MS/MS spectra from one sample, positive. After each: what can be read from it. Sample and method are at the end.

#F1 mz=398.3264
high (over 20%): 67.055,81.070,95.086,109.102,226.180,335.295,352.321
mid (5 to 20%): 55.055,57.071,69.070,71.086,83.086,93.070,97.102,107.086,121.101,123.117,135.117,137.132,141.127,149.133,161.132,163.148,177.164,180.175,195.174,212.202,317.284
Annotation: The ion is C23H44NO4+. Confidence 0.96. RT = 654 s.
Peaks: 335.295 C22H39O2+ loss of CH5NO2 | 317.284 C22H37O+ loss of CH7NO3 | 226.180 C13H24NO2+ | 212.202 C13H26NO+ | 195.174 C13H23O+ | 180.175 C12H22N+ | 177.164 C13H21+ | 163.148 C12H19+ | 161.132 C12H17+ | 149.133 C11H17+ | 141.127 C9H17O+ | 137.132 C10H17+ | 135.117 C10H15+ | 123.117 C9H15+ | 121.101 C9H13+ | 109.102 C8H13+ | 107.086 C8H11+ | 97.102 C7H13+ | 95.086 C7H11+ | 93.070 C7H9+ | 83.086 C6H11+ | 81.070 C6H9+ | 71.086 C5H11+ | 69.070 C5H9+ | 67.055 C5H7+ | 57.071 C4H9+ | 55.055 C4H7+

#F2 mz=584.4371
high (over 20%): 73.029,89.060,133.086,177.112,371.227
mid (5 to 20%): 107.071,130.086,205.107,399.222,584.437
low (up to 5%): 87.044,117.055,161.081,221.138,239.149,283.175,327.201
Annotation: The ion is C29H62NO10+. Confidence 0.94. RT = 675 s.
Peaks: 584.437 C29H62NO10+ precursor | 283.175 C12H27O7+ | 205.107 C9H17O5+ | 177.112 C8H17O4+ | 133.086 C6H13O3+ | 107.071 C4H11O3+ | 89.060 C4H9O2+ | 73.029 C3H5O2+

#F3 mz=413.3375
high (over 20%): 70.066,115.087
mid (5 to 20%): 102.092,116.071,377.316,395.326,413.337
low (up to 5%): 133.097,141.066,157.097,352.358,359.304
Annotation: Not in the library, but it fragments like FA 16:1 amide of ornithine offset by +44.0262 = +C2H4O. Formula C23H44N2O4, [M+H]+. The formula is firmer than the structure. RT = 568 s.
Peaks: 413.337 C23H45N2O4+ precursor | 157.097 C7H13N2O2+ | 133.097 C5H13N2O2+ | 116.071 C5H10NO2+ | 115.087 C5H11N2O+ | 70.066 C4H8N+

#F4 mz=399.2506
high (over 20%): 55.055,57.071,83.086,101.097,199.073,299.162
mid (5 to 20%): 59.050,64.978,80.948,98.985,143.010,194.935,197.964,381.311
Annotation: The ion is C18H40O7P+. Class: Organic phosphoric acids and derivatives. Confidence 1.00. RT = 627 s.
Peaks: 299.162 C12H28O6P+ | 199.073 C6H16O5P+ | 143.010 C2H8O5P+ | 101.097 C6H13O+ | 98.985 H4O4P+ | 83.086 C6H11+ | 59.050 C3H7O+ | 57.071 C4H9+ | 55.055 C4H7+

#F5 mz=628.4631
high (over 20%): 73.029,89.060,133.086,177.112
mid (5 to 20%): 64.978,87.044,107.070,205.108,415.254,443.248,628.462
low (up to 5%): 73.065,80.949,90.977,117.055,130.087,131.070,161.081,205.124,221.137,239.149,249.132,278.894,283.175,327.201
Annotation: C31H66NO11+; most likely C31H62O11 as [M+NH4]+. No structure assigned. Confidence 0.93. RT = 675 s.
Peaks: 628.462 C31H66NO11+ precursor | 415.254 C18H39O10+ | 205.108 C9H17O5+ | 177.112 C8H17O4+ | 133.086 C6H13O3+ | 107.070 C4H11O3+ | 89.060 C4H9O2+ | 87.044 C4H7O2+ | 73.029 C3H5O2+

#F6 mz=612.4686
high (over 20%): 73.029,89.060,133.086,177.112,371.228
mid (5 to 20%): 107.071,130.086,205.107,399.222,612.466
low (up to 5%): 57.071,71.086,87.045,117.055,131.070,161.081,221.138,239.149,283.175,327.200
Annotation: C31H66NO10+; most likely C31H62O10 as [M+NH4]+. No structure assigned. Confidence 0.94. RT = 708 s.
Peaks: 612.466 C31H66NO10+ precursor | 283.175 C12H27O7+ | 205.107 C9H17O5+ | 177.112 C8H17O4+ | 133.086 C6H13O3+ | 107.071 C4H11O3+ | 89.060 C4H9O2+ | 73.029 C3H5O2+

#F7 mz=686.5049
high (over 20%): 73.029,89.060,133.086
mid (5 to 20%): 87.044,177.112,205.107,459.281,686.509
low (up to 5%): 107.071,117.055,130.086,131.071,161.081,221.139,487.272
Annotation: C34H72NO12+; most likely C34H68O12 as [M+NH4]+. No structure assigned. Confidence 0.95. RT = 689 s.
Structure candidates for C34H68O12 [M+NH4]+, most likely first: 17% CCCCCCCCCCCCCOCCOCCOCCOCCOCCOCCOCCOCCOCCOCCC(=O)O | 12% CCCCCCCCCCCCCOCCOCCOCCOCCOCCOCCOCCOCCOCCOCCOC=O (in silico) | 71% not listed
Peaks: 686.509 C34H72NO12+ precursor | 459.281 C20H43O11+ | 205.107 C9H17O5+ | 177.112 C8H17O4+ | 133.086 C6H13O3+ | 89.060 C4H9O2+ | 87.044 C4H7O2+ | 73.029 C3H5O2+

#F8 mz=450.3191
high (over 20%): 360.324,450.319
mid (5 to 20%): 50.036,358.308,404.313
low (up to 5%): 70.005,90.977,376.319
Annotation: The ion is C24H45NNaO5+. This ion alone may not settle the call. Confidence 0.92. RT = 678 s.
Peaks: 450.319 C24H45NNaO5+ precursor | 358.308 C22H41NNaO+ loss of C2H4O4

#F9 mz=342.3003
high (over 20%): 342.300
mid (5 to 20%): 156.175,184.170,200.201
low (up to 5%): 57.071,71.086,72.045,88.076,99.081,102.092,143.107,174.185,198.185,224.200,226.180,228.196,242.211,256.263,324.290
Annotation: C20H40NO3+; most likely C20H39NO3 as [M+H]+. No structure assigned. Confidence 0.71. RT = 520 s.
Peaks: 342.300 C20H40NO3+ precursor | 324.290 C20H38NO2+ loss of H2O | 228.196 C13H26NO2+ | 226.180 C13H24NO2+ | 200.201 C12H26NO+ | 198.185 C12H24NO+ | 184.170 C11H22NO+ | 156.175 C10H22N+ | 102.092 C5H12NO+ | 99.081 C6H11O+ | 88.076 C4H10NO+ | 72.045 C3H6NO+ | 71.086 C5H11+ | 57.071 C4H9+

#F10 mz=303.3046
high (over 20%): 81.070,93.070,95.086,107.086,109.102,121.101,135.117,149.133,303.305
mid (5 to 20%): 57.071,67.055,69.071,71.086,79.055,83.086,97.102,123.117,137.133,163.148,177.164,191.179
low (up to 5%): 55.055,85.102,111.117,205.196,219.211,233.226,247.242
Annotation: The ion is C22H39+. Confidence 0.98. RT = 722 s.
Structure candidates for C22H40O [M+H-H2O]+, most likely first: 5% 2-ethyl-3-[(2Z,5Z)-octadeca-2,5-dienyl]oxirane, CCCCCCCCCCCCC=CCC=CCC1OC1CC | 3% CCC=CCC=CCC=CC(O)CCCCCCCCCCC (in silico) | 3% 2-dodecyl-3-[(2Z,5Z)-octa-2,5-dienyl]oxirane, CCC=CCC=CCC1OC1CCCCCCCCCCCC | 89% not listed
Peaks: 303.305 C22H39+ precursor | 247.242 C18H31+ loss of C4H8 | 233.226 C17H29+ loss of C5H10 | 219.211 C16H27+ loss of C6H12 | 205.196 C15H25+ loss of C7H14 | 191.179 C14H23+ | 177.164 C13H21+ | 163.148 C12H19+ | 149.133 C11H17+ | 137.133 C10H17+ | 135.117 C10H15+ | 123.117 C9H15+ | 121.101 C9H13+ | 111.117 C8H15+ | 109.102 C8H13+ | 107.086 C8H11+ | 97.102 C7H13+ | 95.086 C7H11+ | 93.070 C7H9+ | 85.102 C6H13+ | 83.086 C6H11+ | 81.070 C6H9+ | 79.055 C6H7+ | 71.086 C5H11+ | 69.071 C5H9+ | 67.055 C5H7+ | 57.071 C4H9+ | 55.055 C4H7+

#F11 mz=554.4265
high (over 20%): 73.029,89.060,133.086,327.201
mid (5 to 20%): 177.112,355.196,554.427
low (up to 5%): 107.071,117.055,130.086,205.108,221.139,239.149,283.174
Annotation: C28H60NO9+; most likely C28H56O9 as [M+NH4]+. No structure assigned. Confidence 0.95. RT = 694 s.
Structure candidates for C28H56O9 [M+NH4]+, most likely first: 25% CCCCCCCCCCCCCC(=O)OCCOCCOCCOCCOCCOCCOCCO | 75% not listed
Peaks: 554.427 C28H60NO9+ precursor | 355.196 C15H31O9+ | 327.201 C14H31O8+ | 239.149 C10H23O6+ | 221.139 C10H21O5+ | 205.108 C9H17O5+ | 177.112 C8H17O4+ | 133.086 C6H13O3+ | 107.071 C4H11O3+ | 89.060 C4H9O2+ | 73.029 C3H5O2+

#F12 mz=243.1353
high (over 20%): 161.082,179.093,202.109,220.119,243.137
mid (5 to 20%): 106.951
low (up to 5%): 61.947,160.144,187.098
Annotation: The ion is C12H15N6+. This ion alone may not settle the call. Confidence 0.98. RT = 917 s.
Peaks: 243.137 C12H15N6+ precursor | 202.109 C10H12N5+ loss of C2H3N | 161.082 C8H9N4+ loss of C4H6N2

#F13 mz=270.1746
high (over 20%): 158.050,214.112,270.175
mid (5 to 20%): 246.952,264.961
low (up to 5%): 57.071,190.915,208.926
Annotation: C12H24N5S+; most likely C12H23N5S as [M+H]+. No structure assigned. Class: Triazines. Confidence 0.98. RT = 551 s.
Structure candidates for C12H23N5S [M+H]+, most likely first: 45% CSc1nc(NC(C)(C)C)nc(NC(C)(C)C)n1 | 55% not listed
Peaks: 270.175 C12H24N5S+ precursor | 214.112 C8H16N5S+ loss of C4H8

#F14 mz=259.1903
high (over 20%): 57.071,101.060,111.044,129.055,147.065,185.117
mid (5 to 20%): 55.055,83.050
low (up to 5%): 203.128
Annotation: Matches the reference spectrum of dibutyladipate. Formula C14H26O4, ion [M+H]+, structure CCCCOC(=O)CCCCC(=O)OCCCC. (Lipids and lipid-like molecules > Fatty Acyls). RT = 630 s.
Peaks: 203.128 C10H19O4+ (piece *OC(=O)CCCCC(=O)OCCCC) | 185.117 C10H17O3+ (piece *C(=O)CCCCC(=O)OCCCC) | 147.065 C6H11O4+ | 129.055 C6H9O3+ | 111.044 C6H7O2+ | 101.060 C5H9O2+ (piece *C(=O)OCCCC) | 83.050 C5H7O+

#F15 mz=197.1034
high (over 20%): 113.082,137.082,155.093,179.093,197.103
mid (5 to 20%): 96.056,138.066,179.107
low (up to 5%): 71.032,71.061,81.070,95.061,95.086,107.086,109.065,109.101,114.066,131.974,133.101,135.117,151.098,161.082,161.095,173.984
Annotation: C8H13N4O2+; most likely C8H12N4O2 as [M+H]+. No structure assigned. Confidence 0.97. RT = 773 s.
Peaks: 197.103 C8H13N4O2+ precursor | 179.093 C8H11N4O+ loss of H2O | 155.093 C6H11N4O+ loss of C2H2O | 138.066 C6H8N3O+ loss of C2H5NO | 137.082 C6H9N4+ loss of C2H4O2 | 113.082 C4H9N4+ loss of C4H4O2 | 96.056 C4H6N3+

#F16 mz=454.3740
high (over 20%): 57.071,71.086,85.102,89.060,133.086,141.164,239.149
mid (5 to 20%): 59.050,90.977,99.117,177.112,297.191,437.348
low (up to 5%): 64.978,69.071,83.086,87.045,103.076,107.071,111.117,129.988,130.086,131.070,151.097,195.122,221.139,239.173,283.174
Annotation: C23H52NO7+; most likely C23H48O7 as [M+NH4]+. No structure assigned. Class: Organooxygen compounds. Confidence 0.99. RT = 637 s.
Structure candidates for C23H48O7 [M+NH4]+, most likely first: 17% CCCCCCCCCCOCC(C)OCCOCCOCCOCCOCCO (in silico) | 83% not listed
Peaks: 437.348 C23H49O7+ loss of NH3 | 297.191 C13H29O7+ | 239.149 C10H23O6+ | 177.112 C8H17O4+ | 151.097 C6H15O4+ | 141.164 C10H21+ | 133.086 C6H13O3+ | 107.071 C4H11O3+ | 103.076 C5H11O2+ | 99.117 C7H15+ | 89.060 C4H9O2+ | 85.102 C6H13+ | 83.086 C6H11+ | 71.086 C5H11+ | 59.050 C3H7O+ | 57.071 C4H9+

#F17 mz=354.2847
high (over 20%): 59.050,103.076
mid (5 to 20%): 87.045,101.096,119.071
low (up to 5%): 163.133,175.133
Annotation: C17H40NO6+; most likely C17H36O6 as [M+NH4]+. No structure assigned. Class: Organooxygen compounds. Confidence 0.95. RT = 580 s.
Structure candidates for C17H36O6 [M+NH4]+, most likely first: 42% CCCCOCCOCCOCOCCOCCOCCCC | 58% not listed
Peaks: 119.071 C5H11O3+ | 103.076 C5H11O2+ | 101.096 C6H13O+ | 87.045 C4H7O2+ | 59.050 C3H7O+

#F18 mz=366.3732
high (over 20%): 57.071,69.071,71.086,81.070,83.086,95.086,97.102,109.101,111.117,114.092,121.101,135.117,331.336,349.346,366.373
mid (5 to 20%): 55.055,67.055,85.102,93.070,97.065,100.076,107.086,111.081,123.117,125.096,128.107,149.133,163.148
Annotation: The ion is C24H48NO+. Class: Fatty Acyls. Confidence 1.00. RT = 758 s.
Peaks: 366.373 C24H48NO+ precursor | 163.148 C12H19+ | 149.133 C11H17+ | 135.117 C10H15+ | 128.107 C7H14NO+ | 125.096 C8H13O+ | 123.117 C9H15+ | 121.101 C9H13+ | 114.092 C6H12NO+ | 111.117 C8H15+ | 111.081 C7H11O+ | 109.101 C8H13+ | 107.086 C8H11+ | 100.076 C5H10NO+ | 97.102 C7H13+ | 97.065 C6H9O+ | 95.086 C7H11+ | 93.070 C7H9+ | 85.102 C6H13+ | 83.086 C6H11+ | 81.070 C6H9+ | 71.086 C5H11+ | 69.071 C5H9+ | 67.055 C5H7+ | 57.071 C4H9+ | 55.055 C4H7+

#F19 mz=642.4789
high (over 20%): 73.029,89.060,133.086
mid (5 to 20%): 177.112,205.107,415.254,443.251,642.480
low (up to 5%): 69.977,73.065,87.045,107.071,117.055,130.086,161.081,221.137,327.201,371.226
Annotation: C32H68NO11+; most likely C32H64O11 as [M+NH4]+. No structure assigned. Confidence 0.95. RT = 691 s.
Structure candidates for C32H64O11 [M+NH4]+, most likely first: 15% CCCCCCCCCCCCCOCCOCCOCCOCCOCCOCCOCCOCCOCCOC=O (in silico) | 5% CCCCCCCCCCCCCOCCOCCOCCOCCOCCOCCOCCOCCOCCC(=O)O | 80% not listed
Peaks: 642.480 C32H68NO11+ precursor | 443.251 C19H39O11+ | 415.254 C18H39O10+ | 205.107 C9H17O5+ | 177.112 C8H17O4+ | 133.086 C6H13O3+ | 117.055 C5H9O3+ | 89.060 C4H9O2+ | 73.029 C3H5O2+

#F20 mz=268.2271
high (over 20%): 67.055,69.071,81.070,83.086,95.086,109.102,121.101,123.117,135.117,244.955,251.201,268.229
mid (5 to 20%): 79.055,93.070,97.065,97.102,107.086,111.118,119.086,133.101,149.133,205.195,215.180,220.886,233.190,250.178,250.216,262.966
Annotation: The ion is C16H30NO2+. Confidence 0.97. RT = 574 s.
Peaks: 268.229 C16H30NO2+ precursor | 251.201 C16H27O2+ loss of NH3 | 250.216 C16H28NO+ loss of H2O | 215.180 C16H23+ loss of 2 H2O + NH3 | 205.195 C15H25+ loss of CH5NO2 | 149.133 C11H17+ | 135.117 C10H15+ | 133.101 C10H13+ | 123.117 C9H15+ | 121.101 C9H13+ | 119.086 C9H11+ | 111.118 C8H15+ | 109.102 C8H13+ | 107.086 C8H11+ | 97.102 C7H13+ | 97.065 C6H9O+ | 95.086 C7H11+ | 93.070 C7H9+ | 83.086 C6H11+ | 81.070 C6H9+ | 79.055 C6H7+ | 69.071 C5H9+ | 67.055 C5H7+

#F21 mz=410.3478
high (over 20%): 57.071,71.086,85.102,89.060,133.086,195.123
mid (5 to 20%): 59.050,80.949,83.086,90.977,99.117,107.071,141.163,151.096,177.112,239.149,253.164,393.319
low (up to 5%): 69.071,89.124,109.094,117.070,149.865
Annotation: C21H48NO6+; most likely C21H44O6 as [M+NH4]+. No structure assigned. Class: Organooxygen compounds. Confidence 0.96. RT = 640 s.
Structure candidates for C21H44O6 [M+NH4]+, most likely first: 9% CCCCCCCCCCOCC(C)OCCOCCOCCOCCO (in silico) | 5% CCCCCCCCCCOCCCOCCOCCOCCOCCO (in silico) | 86% not listed
Peaks: 239.149 C10H23O6+ | 195.123 C8H19O5+ | 151.096 C6H15O4+ | 141.163 C10H21+ | 117.070 C9H9+ | 107.071 C4H11O3+ | 99.117 C7H15+ | 85.102 C6H13+ | 83.086 C6H11+ | 71.086 C5H11+ | 69.071 C5H9+ | 59.050 C3H7O+ | 57.071 C4H9+

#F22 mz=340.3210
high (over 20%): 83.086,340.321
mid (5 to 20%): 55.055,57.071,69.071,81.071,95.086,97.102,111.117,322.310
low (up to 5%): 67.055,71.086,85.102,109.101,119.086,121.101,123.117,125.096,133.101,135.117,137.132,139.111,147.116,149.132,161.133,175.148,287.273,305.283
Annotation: The ion is C21H42NO2+. Confidence 1.00. RT = 619 s.
Peaks: 340.321 C21H42NO2+ precursor | 287.273 C21H35+ loss of 2 H2O + NH3 | 175.148 C13H19+ | 161.133 C12H17+ | 149.132 C11H17+ | 147.116 C11H15+ | 137.132 C10H17+ | 135.117 C10H15+ | 133.101 C10H13+ | 125.096 C8H13O+ | 123.117 C9H15+ | 121.101 C9H13+ | 119.086 C9H11+ | 111.117 C8H15+ | 109.101 C8H13+ | 97.102 C7H13+ | 95.086 C7H11+ | 85.102 C6H13+ | 83.086 C6H11+ | 81.071 C6H9+ | 71.086 C5H11+ | 69.071 C5H9+ | 67.055 C5H7+ | 57.071 C4H9+ | 55.055 C4H7+

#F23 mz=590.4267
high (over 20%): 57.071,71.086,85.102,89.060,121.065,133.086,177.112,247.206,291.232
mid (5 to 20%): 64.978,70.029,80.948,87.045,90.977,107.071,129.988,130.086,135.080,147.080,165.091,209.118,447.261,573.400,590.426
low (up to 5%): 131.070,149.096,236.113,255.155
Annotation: The ion is C31H60NO9+. Confidence 1.00. RT = 646 s.
Peaks: 590.426 C31H60NO9+ precursor | 573.400 C31H57O9+ loss of NH3 | 447.261 C22H39O9+ | 291.232 C19H31O2+ | 247.206 C17H27O+ | 236.113 C9H18NO6+ | 209.118 C12H17O3+ | 165.091 C10H13O2+ | 149.096 C10H13O+ | 147.080 C10H11O+ | 135.080 C9H11O+ | 131.070 C6H11O3+ | 121.065 C8H9O+ | 107.071 C4H11O3+ | 87.045 C4H7O2+ | 85.102 C6H13+ | 71.086 C5H11+ | 57.071 C4H9+

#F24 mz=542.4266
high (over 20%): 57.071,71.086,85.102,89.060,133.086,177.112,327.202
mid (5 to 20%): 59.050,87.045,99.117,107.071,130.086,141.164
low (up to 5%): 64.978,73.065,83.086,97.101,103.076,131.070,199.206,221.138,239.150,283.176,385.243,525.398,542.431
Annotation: The ion is C27H60NO9+. Class: Organooxygen compounds. Confidence 0.96. RT = 634 s.
Peaks: 542.431 C27H60NO9+ precursor | 327.202 C14H31O8+ | 177.112 C8H17O4+ | 141.164 C10H21+ | 133.086 C6H13O3+ | 107.071 C4H11O3+ | 103.076 C5H11O2+ | 99.117 C7H15+ | 89.060 C4H9O2+ | 87.045 C4H7O2+ | 85.102 C6H13+ | 71.086 C5H11+ | 59.050 C3H7O+ | 57.071 C4H9+

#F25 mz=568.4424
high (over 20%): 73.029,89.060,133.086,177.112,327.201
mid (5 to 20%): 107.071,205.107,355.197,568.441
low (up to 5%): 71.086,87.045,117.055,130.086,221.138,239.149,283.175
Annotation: C29H62NO9+; most likely C29H58O9 as [M+NH4]+. No structure assigned. Confidence 0.94. RT = 710 s.
Peaks: 568.441 C29H62NO9+ precursor | 355.197 C15H31O9+ | 239.149 C10H23O6+ | 205.107 C9H17O5+ | 177.112 C8H17O4+ | 133.086 C6H13O3+ | 107.071 C4H11O3+ | 89.060 C4H9O2+ | 73.029 C3H5O2+

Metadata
Run details: run type: blank; method: laboratory 7
Study: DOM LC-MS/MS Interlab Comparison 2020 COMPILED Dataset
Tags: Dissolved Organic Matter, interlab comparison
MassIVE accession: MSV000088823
